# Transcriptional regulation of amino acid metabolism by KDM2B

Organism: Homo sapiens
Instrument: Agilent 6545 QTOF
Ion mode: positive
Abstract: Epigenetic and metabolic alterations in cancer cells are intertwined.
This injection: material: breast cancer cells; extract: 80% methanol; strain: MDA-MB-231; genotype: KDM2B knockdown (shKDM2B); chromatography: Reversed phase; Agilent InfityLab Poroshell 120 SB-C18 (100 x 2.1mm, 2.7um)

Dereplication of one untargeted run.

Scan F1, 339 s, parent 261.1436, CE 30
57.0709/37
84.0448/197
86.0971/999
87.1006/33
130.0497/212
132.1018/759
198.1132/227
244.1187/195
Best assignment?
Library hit: gamma-Glutamylleucine; C11H20N2O5; [M+H]+; CC(C)CC(NC(=O)CCC(N)C(=O)O)C(=O)O. Regioisomers cannot be ruled out by MS2.
Peak assignments: 84.0448 = C4H6NO+ loss of C7H15NO4 | 86.0971 = C5H12N+ loss of C6H9NO5 | 130.0497 = C5H8NO3+ loss of C6H13NO2 | 132.1018 = C6H14NO2+ loss of C5H7NO3 | 198.1132 = C10H16NO3+ loss of CH5NO2 | 244.1187 = C11H18NO5+ loss of NH3

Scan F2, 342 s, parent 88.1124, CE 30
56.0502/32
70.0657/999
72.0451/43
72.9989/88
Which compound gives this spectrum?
Unassigned.

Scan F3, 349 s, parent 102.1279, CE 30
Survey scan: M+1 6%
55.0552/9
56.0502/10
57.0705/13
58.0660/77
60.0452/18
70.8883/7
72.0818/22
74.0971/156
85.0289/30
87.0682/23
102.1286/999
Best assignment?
Likely formula C6H15N ([M+H]+, ion C6H16N+). Class: Organonitrogen compounds.
Possible structures for C6H15N [M+H]+ (probability): Triethylamine, CCN(CC)CC, p=51% | hexylamine, CCCCCCN, p=5% | not listed, p=44%
Peak assignments: 55.0552 = C4H7+ loss of C2H9N | 57.0705 = C4H9+ loss of C2H7N | 58.0660 = C3H8N+ loss of C3H8 | 72.0818 = C4H10N+ loss of C2H6 | 74.0971 = C4H12N+ loss of C2H4 | 102.1286 = C6H16N+ precursor

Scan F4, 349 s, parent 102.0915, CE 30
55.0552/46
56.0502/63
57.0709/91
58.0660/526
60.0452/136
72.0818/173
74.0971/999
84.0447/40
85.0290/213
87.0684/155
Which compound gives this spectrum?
The ion is C5H12NO+.
Peak assignments: 55.0552 = C4H7+ loss of CH5NO | 56.0502 = C3H6N+ loss of C2H6O | 57.0709 = C4H9+ loss of CH3NO | 58.0660 = C3H8N+ loss of C2H4O | 60.0452 = C2H6NO+ loss of C3H6 | 72.0818 = C4H10N+ loss of CH2O | 74.0971 = C4H12N+ loss of CO

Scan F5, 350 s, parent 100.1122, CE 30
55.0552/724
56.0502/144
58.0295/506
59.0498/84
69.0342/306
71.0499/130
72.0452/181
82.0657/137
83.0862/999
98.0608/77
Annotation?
The ion is C6H14N+.
Peak assignments: 55.0552 = C4H7+ loss of C2H7N | 56.0502 = C3H6N+ loss of C3H8 | 83.0862 = C6H11+ loss of NH3

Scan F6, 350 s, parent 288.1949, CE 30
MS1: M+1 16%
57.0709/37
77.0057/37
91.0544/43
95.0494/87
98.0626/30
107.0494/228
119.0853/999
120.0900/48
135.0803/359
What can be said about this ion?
Likely formula C18H22O2 ([M+NH4]+, ion C18H26NO2+). Class: Benzene and substituted derivatives.
Possible structures for C18H22O2 [M+NH4]+ (probability): Dicumyl peroxide, CC(C)(OOC(C)(C)c1ccccc1)c1ccccc1, p=10% | not listed, p=90%
Peak assignments: 91.0544 = C7H7+ loss of C11H19NO2 | 95.0494 = C6H7O+ loss of C12H19NO | 107.0494 = C7H7O+ loss of C11H19NO | 119.0853 = C9H11+ loss of C9H15NO2 | 135.0803 = C9H11O+ loss of C9H15NO

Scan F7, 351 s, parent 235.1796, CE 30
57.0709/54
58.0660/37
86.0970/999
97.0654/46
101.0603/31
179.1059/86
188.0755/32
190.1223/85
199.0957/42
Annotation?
Likely formula C14H22N2O ([M+H]+, ion C14H23N2O+). Class: Benzene and substituted derivatives.
Peak assignments: 57.0709 = C4H9+ loss of C10H14N2O | 86.0970 = C5H12N+ loss of C9H11NO | 97.0654 = C6H9O+ loss of C8H14N2

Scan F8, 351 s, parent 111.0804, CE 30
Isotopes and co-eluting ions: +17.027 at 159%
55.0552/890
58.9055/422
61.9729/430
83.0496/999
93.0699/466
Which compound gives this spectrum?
The ion is C7H11O+.
Possible structures (probability): hepta-1,2,5-trien-4-ol, C=C=CC(O)C=CC as [M+H]+, p=8% | Ethyl 4-pentenoate, C=CCCC(=O)OCC as [M+H-H2O]+, p=4% | not listed, p=88%
Peak assignments: 55.0552 = C4H7+ loss of C3H4O | 83.0496 = C5H7O+ loss of C2H4 | 93.0699 = C7H9+ loss of H2O

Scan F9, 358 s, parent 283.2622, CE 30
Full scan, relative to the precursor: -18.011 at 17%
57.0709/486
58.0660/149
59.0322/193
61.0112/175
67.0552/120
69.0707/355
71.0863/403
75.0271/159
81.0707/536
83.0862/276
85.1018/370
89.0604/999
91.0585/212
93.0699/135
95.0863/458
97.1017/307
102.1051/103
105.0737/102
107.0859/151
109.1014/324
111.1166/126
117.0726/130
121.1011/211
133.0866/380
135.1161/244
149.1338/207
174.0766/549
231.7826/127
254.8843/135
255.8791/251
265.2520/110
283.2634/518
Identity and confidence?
The ion is C18H35O2+.
Peak assignments: 57.0709 = C4H9+ | 67.0552 = C5H7+ | 69.0707 = C5H9+ | 71.0863 = C5H11+ | 81.0707 = C6H9+ | 83.0862 = C6H11+ | 85.1018 = C6H13+ loss of C12H22O2 | 93.0699 = C7H9+ loss of C11H26O2 | 95.0863 = C7H11+ loss of C11H24O2 | 97.1017 = C7H13+ loss of C11H22O2 | 107.0859 = C8H11+ loss of C10H24O2 | 109.1014 = C8H13+ loss of C10H22O2 | 111.1166 = C8H15+ loss of C10H20O2 | 121.1011 = C9H13+ loss of C9H22O2 | 149.1338 = C11H17+ loss of C7H18O2 | 283.2634 = C18H35O2+ precursor

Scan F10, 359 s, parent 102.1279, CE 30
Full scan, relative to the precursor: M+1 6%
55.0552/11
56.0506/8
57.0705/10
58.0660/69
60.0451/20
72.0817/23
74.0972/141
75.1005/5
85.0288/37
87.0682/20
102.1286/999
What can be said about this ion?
Likely formula C6H15N ([M+H]+, ion C6H16N+). Class: Organonitrogen compounds.
Possible structures for C6H15N [M+H]+ (probability): Triethylamine, CCN(CC)CC, p=51% | hexylamine, CCCCCCN, p=5% | not listed, p=44%
Peak assignments: 55.0552 = C4H7+ loss of C2H9N | 57.0705 = C4H9+ loss of C2H7N | 58.0660 = C3H8N+ loss of C3H8 | 72.0817 = C4H10N+ loss of C2H6 | 74.0972 = C4H12N+ loss of C2H4 | 102.1286 = C6H16N+ precursor

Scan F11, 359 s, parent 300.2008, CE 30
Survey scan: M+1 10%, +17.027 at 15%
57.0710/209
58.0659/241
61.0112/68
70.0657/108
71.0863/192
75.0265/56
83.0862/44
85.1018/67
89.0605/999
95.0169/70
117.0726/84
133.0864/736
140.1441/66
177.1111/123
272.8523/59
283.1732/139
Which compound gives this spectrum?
The ion is C12H30NO7+.
Peak assignments: 57.0710 = C4H9+ | 71.0863 = C5H11+ | 83.0862 = C6H11+ | 85.1018 = C6H13+ | 89.0605 = C4H9O2+ | 133.0864 = C6H13O3+ loss of C6H17NO4

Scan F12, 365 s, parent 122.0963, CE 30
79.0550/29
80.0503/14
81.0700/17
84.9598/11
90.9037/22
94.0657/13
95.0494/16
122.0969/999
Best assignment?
The ion is C8H12N+.
Peak assignments: 79.0550 = C6H7+ loss of C2H5N | 80.0503 = C5H6N+ loss of C3H6 | 81.0700 = C6H9+ loss of C2H3N | 94.0657 = C6H8N+ loss of C2H4 | 122.0969 = C8H12N+ precursor

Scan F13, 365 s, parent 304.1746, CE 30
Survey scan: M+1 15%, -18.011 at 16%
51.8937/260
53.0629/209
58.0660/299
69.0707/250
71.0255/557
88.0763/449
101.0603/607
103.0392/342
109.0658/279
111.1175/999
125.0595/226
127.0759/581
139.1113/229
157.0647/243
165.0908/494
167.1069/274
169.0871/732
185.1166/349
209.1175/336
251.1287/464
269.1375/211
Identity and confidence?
The ion is C14H26NO6+.
Peak assignments: 69.0707 = C5H9+ | 101.0603 = C5H9O2+ | 103.0392 = C4H7O3+ | 109.0658 = C7H9O+ loss of C7H17NO5 | 111.1175 = C8H15+ loss of C6H11NO6 | 125.0595 = C7H9O2+ loss of C7H17NO4 | 127.0759 = C7H11O2+ loss of C7H15NO4 | 139.1113 = C9H15O+ loss of C5H11NO5 | 157.0647 = C11H9O+ loss of C3H17NO5 | 165.0908 = C10H13O2+ loss of C4H13NO4 | 167.1069 = C10H15O2+ loss of C4H11NO4 | 169.0871 = C9H13O3+ loss of C5H13NO3 | 209.1175 = C12H17O3+ loss of C2H9NO3 | 251.1287 = C14H19O4+ loss of 2 H2O + NH3

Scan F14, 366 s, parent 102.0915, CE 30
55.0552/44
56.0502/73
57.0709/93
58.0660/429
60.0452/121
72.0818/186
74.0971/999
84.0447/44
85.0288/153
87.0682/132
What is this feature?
The ion is C5H12NO+.
Peak assignments: 55.0552 = C4H7+ loss of CH5NO | 56.0502 = C3H6N+ loss of C2H6O | 57.0709 = C4H9+ loss of CH3NO | 58.0660 = C3H8N+ loss of C2H4O | 60.0452 = C2H6NO+ loss of C3H6 | 72.0818 = C4H10N+ loss of CH2O | 74.0971 = C4H12N+ loss of CO

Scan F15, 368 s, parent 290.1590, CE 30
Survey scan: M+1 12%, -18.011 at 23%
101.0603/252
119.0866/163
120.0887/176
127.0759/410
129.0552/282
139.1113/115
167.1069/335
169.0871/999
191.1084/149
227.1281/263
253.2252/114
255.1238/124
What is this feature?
Likely formula C13H20O6 ([M+NH4]+, ion C13H24NO6+).
Possible structures for C13H20O6 [M+NH4]+ (probability): 6,8-dioxotridecanedioic acid, O=C(O)CCCCC(=O)CC(=O)CCCCC(=O)O, p=41% | not listed, p=59%
Peak assignments: 101.0603 = C5H9O2+ loss of C8H15NO4 | 119.0866 = C9H11+ loss of C4H13NO6 | 127.0759 = C7H11O2+ loss of C6H13NO4 | 129.0552 = C6H9O3+ loss of C7H15NO3 | 139.1113 = C9H15O+ loss of C4H9NO5 | 167.1069 = C10H15O2+ loss of C3H9NO4 | 169.0871 = C9H13O3+ loss of C4H11NO3 | 227.1281 = C12H19O4+ loss of CH5NO2 | 255.1238 = C13H19O5+ loss of H2O + NH3

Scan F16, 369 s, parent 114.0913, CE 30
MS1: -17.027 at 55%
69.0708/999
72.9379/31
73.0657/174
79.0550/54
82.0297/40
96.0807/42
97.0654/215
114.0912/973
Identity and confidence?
The ion is C6H12NO+.
Peak assignments: 69.0708 = C5H9+ loss of CH3NO | 73.0657 = C4H9O+ loss of C2H3N | 79.0550 = C6H7+ loss of H2O + NH3 | 96.0807 = C6H10N+ loss of H2O | 97.0654 = C6H9O+ loss of NH3 | 114.0912 = C6H12NO+ precursor

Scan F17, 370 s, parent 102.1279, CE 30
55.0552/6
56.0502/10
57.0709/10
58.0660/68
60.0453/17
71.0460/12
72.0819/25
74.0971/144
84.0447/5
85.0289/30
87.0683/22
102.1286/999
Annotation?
Likely formula C6H15N ([M+H]+, ion C6H16N+). Class: Organonitrogen compounds.
Possible structures for C6H15N [M+H]+ (probability): Triethylamine, CCN(CC)CC, p=51% | hexylamine, CCCCCCN, p=5% | not listed, p=44%
Peak assignments: 55.0552 = C4H7+ loss of C2H9N | 57.0709 = C4H9+ loss of C2H7N | 58.0660 = C3H8N+ loss of C3H8 | 72.0819 = C4H10N+ loss of C2H6 | 74.0971 = C4H12N+ loss of C2H4 | 102.1286 = C6H16N+ precursor

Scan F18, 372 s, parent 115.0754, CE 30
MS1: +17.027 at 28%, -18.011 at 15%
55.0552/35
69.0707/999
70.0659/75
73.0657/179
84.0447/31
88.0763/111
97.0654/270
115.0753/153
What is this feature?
Likely formula C6H10O2 ([M+H]+, ion C6H11O2+).
Peak assignments: 69.0707 = C5H9+ loss of CH2O2 | 73.0657 = C4H9O+ loss of C2H2O | 97.0654 = C6H9O+ loss of H2O | 115.0753 = C6H11O2+ precursor
